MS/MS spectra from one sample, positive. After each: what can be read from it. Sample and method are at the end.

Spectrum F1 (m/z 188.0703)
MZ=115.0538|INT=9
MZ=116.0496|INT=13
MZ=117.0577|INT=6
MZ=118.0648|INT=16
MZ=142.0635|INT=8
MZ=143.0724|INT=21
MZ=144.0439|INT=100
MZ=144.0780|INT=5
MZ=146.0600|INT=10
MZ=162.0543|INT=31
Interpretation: Level 3: related to the [M+H]+ ion of Methyl indole-3-carboxylate, COC(=O)c1c[nH]c2ccccc12, with +C (+12.0000 Da). Likely C11H9NO2, observed as [M+H]+. The formula is firmer than the structure. RT 0.9 min.

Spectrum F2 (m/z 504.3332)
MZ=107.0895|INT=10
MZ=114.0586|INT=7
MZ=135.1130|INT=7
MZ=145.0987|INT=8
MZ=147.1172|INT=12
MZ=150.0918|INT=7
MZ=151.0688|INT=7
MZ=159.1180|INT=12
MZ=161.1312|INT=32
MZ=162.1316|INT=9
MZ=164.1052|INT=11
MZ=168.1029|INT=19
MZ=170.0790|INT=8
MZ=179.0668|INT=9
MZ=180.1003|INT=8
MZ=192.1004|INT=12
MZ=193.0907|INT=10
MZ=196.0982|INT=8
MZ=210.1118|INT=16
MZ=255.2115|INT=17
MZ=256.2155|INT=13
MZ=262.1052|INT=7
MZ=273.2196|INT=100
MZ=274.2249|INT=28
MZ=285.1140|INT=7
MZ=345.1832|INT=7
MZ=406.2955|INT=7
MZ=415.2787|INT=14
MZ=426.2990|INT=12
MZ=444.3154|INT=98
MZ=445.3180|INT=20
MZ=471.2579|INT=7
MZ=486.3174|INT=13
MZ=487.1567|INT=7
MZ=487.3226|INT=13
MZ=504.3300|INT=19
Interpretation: Ion C29H46NO6+, likely [M+H]+ of C29H45NO6; structure open. Likely class: Steroids and steroid derivatives. RT 6.4 min.
Chance of each structure for C29H45NO6 [M+H]+: CC(=O)OC1CC(C(=O)O)CNC12OC1CC3C4CCC5CC(O)CCC5(C)C4CCC3(C)C1C2C (in silico), p=11%; none of these, p=89%

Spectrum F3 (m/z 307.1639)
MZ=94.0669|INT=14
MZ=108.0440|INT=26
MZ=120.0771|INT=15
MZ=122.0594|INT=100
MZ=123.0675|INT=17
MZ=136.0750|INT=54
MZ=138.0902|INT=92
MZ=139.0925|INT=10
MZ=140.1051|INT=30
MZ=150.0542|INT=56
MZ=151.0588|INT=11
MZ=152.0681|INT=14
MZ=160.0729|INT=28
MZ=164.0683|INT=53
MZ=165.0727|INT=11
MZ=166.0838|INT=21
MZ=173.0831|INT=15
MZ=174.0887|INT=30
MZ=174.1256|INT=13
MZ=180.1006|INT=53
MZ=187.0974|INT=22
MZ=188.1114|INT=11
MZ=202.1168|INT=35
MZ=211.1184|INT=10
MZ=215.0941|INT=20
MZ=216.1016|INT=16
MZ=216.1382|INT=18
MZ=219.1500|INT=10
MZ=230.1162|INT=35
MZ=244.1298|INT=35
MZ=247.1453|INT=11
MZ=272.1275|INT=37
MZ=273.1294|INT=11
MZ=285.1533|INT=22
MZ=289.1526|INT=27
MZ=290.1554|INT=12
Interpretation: Composition C16H23N2O4+; not identified further. RT 4.9 min.

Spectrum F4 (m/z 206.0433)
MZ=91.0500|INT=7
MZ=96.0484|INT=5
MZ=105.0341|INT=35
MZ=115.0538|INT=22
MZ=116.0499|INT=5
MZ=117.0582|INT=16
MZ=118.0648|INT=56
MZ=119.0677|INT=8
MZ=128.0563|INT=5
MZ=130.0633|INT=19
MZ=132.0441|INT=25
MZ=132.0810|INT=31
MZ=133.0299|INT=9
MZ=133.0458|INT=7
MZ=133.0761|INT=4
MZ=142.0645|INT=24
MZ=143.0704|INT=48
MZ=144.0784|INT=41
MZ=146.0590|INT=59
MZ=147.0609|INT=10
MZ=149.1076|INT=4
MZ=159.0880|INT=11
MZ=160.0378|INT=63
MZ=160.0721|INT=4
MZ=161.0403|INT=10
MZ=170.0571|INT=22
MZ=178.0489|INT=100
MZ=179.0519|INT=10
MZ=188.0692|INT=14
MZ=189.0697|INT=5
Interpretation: Ion C10H8NO4+, likely [M+H]+ of C10H7NO4; structure open. RT 1.3 min.
Chance of each structure for C10H7NO4 [M+H]+: xanthurenic acid, O=C(O)c1cc(O)c2cccc(O)c2n1, p=22%; 6-hydroxykynurenic acid, O=C(O)c1cc(=O)c2cc(O)ccc2[nH]1, p=7%; none of these, p=71%

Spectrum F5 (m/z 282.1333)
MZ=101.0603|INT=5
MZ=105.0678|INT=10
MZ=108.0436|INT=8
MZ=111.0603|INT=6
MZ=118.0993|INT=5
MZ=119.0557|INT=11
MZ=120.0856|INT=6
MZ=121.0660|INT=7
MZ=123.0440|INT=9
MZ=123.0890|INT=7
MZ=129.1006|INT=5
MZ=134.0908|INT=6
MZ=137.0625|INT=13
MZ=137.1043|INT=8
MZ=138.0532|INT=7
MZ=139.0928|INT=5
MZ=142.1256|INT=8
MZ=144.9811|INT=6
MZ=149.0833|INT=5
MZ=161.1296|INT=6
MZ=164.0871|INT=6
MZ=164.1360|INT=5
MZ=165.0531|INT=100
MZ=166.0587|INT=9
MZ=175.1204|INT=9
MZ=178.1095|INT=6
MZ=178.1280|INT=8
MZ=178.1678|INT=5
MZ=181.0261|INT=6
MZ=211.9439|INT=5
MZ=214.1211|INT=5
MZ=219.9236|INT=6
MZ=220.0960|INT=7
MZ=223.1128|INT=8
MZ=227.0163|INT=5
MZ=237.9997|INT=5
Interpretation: Composition C14H20NO5+; not identified further. RT 1.6 min.

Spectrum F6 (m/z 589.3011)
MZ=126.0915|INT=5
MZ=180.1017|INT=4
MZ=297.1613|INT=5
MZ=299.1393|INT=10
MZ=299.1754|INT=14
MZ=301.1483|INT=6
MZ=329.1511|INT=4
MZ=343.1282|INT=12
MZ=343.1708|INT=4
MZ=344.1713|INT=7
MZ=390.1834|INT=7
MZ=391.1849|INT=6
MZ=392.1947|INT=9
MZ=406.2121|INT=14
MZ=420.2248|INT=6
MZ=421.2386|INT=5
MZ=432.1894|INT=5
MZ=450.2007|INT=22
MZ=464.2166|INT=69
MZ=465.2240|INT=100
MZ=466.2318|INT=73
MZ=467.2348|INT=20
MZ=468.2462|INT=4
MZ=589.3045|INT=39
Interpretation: Ion C33H41N4O6+, likely [M+H]+ of C33H40N4O6; structure open. Likely class: Tetrapyrroles and derivatives. RT 6.0 min.
Chance of each structure for C33H40N4O6 [M+H]+: CCC1=C(C)C(=CC2=NC(=Cc3[nH]c(CC4NC(=O)C(C)=C4CC)c(C)c3CCC(=O)O)C(CCC(=O)O)=C2C)NC1=O (in silico), p=14%; none of these, p=86%

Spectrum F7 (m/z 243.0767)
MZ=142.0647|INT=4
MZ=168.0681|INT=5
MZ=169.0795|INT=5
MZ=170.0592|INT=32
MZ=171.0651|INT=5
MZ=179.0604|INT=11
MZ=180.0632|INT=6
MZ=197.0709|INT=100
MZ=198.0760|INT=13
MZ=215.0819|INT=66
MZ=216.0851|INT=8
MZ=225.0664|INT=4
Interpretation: Ion C13H11N2O3+, likely [M+H]+ of C13H10N2O3; structure open. RT 2.6 min.
Chance of each structure for C13H10N2O3 [M+H]+: Cc1nc(C(=O)O)cc2c1[nH]c1ccc(O)cc12 (in silico), p=8%; 5-(6-hydroxy-1H-indol-3-yl)-1H-pyrrole-2-carboxylic acid, O=C(O)c1ccc(-c2c[nH]c3cc(O)ccc23)[nH]1, p=4%; Cc1nc(C(=O)O)cc2c1[nH]c1cc(O)ccc12 (in silico), p=3%; 5-(4-hydroxy-1H-indol-3-yl)-1H-pyrrole-2-carboxylic acid, O=C(O)c1ccc(-c2c[nH]c3cccc(O)c23)[nH]1, p=3%; none of these, p=82%

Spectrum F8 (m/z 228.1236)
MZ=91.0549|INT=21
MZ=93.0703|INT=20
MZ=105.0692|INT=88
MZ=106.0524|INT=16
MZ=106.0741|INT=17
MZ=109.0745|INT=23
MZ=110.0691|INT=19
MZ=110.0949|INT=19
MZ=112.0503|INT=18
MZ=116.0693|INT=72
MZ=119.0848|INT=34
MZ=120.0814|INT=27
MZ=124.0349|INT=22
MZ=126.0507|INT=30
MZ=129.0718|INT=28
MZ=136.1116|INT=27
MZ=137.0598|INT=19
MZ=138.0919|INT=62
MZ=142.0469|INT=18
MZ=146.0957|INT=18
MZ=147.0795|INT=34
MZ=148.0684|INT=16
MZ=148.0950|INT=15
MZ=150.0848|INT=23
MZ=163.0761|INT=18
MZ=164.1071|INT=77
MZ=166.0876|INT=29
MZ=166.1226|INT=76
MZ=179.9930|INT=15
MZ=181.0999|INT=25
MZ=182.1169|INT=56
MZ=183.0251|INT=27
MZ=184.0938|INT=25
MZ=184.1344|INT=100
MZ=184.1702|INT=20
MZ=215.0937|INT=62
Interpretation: Composition C11H18NO4+; not identified further. RT 0.8 min.

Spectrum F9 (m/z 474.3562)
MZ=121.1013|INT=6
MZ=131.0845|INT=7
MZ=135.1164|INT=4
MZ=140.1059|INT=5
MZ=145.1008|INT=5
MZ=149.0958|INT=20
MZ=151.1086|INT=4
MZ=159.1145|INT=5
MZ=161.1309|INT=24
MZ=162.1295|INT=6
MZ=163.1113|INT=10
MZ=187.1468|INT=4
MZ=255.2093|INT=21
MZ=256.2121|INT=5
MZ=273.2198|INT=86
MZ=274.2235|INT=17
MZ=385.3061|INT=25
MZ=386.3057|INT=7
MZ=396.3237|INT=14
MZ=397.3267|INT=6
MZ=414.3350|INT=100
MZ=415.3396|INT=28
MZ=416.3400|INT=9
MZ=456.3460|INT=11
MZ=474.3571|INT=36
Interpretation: Composition C29H48NO4+; not identified further. Likely class: Steroids and steroid derivatives. RT 6.7 min.

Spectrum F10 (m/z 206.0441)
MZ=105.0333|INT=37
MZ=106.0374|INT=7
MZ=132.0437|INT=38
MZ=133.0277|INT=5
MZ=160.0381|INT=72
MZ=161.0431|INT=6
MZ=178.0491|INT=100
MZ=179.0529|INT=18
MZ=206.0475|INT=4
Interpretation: Formula C10H7NO4, ion [M+H]+. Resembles xanthurenic acid (O=C(O)c1cc(O)c2cccc(O)c2n1) but not peak for peak; possibly an isomer. (Organoheterocyclic compounds / Quinolines and derivatives). RT 1.7 min.

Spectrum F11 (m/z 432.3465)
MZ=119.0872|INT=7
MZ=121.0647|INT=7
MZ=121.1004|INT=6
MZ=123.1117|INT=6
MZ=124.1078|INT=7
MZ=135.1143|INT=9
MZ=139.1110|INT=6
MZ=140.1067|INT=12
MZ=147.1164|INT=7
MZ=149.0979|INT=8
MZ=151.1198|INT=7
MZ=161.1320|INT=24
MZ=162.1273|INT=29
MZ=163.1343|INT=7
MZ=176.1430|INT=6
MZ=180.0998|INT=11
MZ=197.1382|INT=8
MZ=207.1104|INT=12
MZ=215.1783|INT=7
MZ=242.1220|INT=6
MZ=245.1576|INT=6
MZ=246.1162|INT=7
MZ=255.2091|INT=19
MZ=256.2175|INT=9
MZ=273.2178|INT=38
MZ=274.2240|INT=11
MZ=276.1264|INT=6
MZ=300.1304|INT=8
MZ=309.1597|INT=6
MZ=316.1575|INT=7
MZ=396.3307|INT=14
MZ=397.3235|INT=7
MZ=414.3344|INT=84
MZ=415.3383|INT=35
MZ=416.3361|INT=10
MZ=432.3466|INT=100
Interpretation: Composition C27H46NO3+; not identified further. RT 6.0 min.

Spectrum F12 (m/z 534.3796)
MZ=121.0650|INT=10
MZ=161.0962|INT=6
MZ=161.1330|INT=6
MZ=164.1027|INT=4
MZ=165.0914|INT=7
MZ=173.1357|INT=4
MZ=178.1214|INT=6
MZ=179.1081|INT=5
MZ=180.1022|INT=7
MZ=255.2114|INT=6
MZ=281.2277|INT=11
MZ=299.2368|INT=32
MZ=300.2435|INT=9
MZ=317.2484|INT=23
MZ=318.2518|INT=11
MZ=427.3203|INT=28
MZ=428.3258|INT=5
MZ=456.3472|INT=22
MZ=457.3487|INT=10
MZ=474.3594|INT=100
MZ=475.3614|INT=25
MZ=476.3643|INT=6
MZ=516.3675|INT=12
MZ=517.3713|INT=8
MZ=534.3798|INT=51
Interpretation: Best ion formula, uncertain: C31H52NO6+. RT 6.2 min.

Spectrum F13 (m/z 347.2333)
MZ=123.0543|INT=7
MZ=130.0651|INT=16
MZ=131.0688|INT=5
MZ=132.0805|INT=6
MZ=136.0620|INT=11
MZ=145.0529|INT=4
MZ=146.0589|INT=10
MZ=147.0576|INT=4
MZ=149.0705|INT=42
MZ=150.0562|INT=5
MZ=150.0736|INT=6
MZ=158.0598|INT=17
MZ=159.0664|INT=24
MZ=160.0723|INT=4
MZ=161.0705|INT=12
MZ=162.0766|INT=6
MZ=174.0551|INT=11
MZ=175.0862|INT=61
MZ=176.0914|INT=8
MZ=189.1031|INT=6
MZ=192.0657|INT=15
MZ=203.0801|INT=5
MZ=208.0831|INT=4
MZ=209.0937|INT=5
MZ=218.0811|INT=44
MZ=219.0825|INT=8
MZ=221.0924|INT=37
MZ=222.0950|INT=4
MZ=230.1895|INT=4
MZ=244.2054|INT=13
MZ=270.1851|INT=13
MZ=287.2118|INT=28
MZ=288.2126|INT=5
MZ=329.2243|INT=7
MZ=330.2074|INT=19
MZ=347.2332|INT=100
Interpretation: Ion C20H31N2O3+, likely [M+H]+ of C20H30N2O3; structure open. RT 7.1 min.

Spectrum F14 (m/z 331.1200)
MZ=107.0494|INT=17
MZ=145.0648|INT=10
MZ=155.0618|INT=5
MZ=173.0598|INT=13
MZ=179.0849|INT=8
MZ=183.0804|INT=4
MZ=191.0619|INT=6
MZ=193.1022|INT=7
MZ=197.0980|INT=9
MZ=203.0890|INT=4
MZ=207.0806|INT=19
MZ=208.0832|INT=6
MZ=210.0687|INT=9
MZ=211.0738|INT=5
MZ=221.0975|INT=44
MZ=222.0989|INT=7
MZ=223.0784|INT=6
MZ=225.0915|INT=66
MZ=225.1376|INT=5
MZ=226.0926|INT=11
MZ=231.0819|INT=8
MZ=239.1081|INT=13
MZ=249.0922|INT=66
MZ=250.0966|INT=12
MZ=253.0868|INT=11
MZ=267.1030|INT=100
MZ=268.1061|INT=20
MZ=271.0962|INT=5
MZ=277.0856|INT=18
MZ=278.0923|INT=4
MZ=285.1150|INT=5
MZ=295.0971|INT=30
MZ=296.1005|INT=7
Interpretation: Ion C18H19O6+, likely [M+H]+ of C18H18O6; structure open. RT 4.7 min.

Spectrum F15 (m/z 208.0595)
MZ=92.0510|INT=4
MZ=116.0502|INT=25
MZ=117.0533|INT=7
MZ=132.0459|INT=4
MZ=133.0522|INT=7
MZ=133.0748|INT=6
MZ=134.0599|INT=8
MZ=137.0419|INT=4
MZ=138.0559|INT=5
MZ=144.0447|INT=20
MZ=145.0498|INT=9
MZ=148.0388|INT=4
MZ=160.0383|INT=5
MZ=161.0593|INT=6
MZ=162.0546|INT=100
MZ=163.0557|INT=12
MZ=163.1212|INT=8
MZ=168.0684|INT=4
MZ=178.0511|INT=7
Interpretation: Ion C10H10NO4+, likely [M+H]+ of C10H9NO4; structure open. Likely class: Indoles and derivatives. RT 2.0 min.
Chance of each structure for C10H9NO4 [M+H]+: 2-(7-hydroxy-2-oxo-1,3-dihydroindol-3-yl)acetic acid, O=C(O)CC1C(=O)Nc2c(O)cccc21, p=14%; 2-(6-hydroxy-2-oxo-1,3-dihydroindol-3-yl)acetic acid, O=C(O)CC1C(=O)Nc2cc(O)ccc21, p=5%; 2-(5-hydroxy-2-oxo-1,3-dihydroindol-3-yl)acetic acid, O=C(O)CC1C(=O)Nc2ccc(O)cc21 (in silico), p=3%; none of these, p=78%

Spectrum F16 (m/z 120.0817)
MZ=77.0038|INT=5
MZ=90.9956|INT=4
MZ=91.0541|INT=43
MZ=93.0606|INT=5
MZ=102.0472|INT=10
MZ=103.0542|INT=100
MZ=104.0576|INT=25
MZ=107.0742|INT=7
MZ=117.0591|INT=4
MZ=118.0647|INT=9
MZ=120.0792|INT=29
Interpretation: Composition C8H10N+; not identified further. RT 0.5 min.

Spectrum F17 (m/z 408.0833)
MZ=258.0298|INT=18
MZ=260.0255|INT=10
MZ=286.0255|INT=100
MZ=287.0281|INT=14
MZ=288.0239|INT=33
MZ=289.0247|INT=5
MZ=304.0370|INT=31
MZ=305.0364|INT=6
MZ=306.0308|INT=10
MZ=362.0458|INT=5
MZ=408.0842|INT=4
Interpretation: Ion C19H19ClNO7+, likely [M+H]+ of C19H18ClNO7; structure open. Likely class: Benzene and substituted derivatives. RT 4.9 min.
Chance of each structure for C19H18ClNO7 [M+H]+: CCOC(=O)c1c(COCC(=O)O)nc(C)c(C(=O)O)c1-c1ccccc1Cl, p=49%; CCOC(=O)c1c(C)nc(CO)c(C(=O)OCC(=O)O)c1-c1ccccc1Cl (in silico), p=3%; none of these, p=48%

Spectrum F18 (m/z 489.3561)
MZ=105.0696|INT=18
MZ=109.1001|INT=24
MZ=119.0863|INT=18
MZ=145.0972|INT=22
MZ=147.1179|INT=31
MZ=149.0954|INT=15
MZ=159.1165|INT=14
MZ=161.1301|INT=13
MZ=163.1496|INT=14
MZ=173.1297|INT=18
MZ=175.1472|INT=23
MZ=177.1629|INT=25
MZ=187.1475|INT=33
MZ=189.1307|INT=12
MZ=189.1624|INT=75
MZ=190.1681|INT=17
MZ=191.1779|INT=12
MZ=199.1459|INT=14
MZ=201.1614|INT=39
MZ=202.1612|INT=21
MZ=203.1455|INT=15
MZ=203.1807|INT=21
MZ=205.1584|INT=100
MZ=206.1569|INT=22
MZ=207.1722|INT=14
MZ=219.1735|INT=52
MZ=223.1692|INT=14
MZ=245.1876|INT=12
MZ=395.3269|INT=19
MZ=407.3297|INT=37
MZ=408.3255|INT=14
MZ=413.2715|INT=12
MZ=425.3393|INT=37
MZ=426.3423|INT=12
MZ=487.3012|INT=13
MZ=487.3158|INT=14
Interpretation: Tentative: euscaphic acid (C30H48O5, [M+H]+), CC1CCC2(C(=O)O)CCC3(C)C(=CCC4C5(C)CC(O)C(O)C(C)(C)C5CCC43C)C2C1(C)O, or a close isomer. The spectrum does not separate it from arjunic acid (CC1(C)CCC2(C(=O)O)CCC3(C)C(=CCC4C5(C)CC(O)C(O)C(C)(C)C5CCC43C)C2C1O). Belongs to Lipids and lipid-like molecules > Prenol lipids. RT 7.5 min.

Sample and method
Organism or sample type: Homo sapiens
Instrument: maXis
Study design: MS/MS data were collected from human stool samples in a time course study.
Method: maXis instrument, MS/MS
Material: stool
Title: Human Stool Study from Human Stool
MassIVE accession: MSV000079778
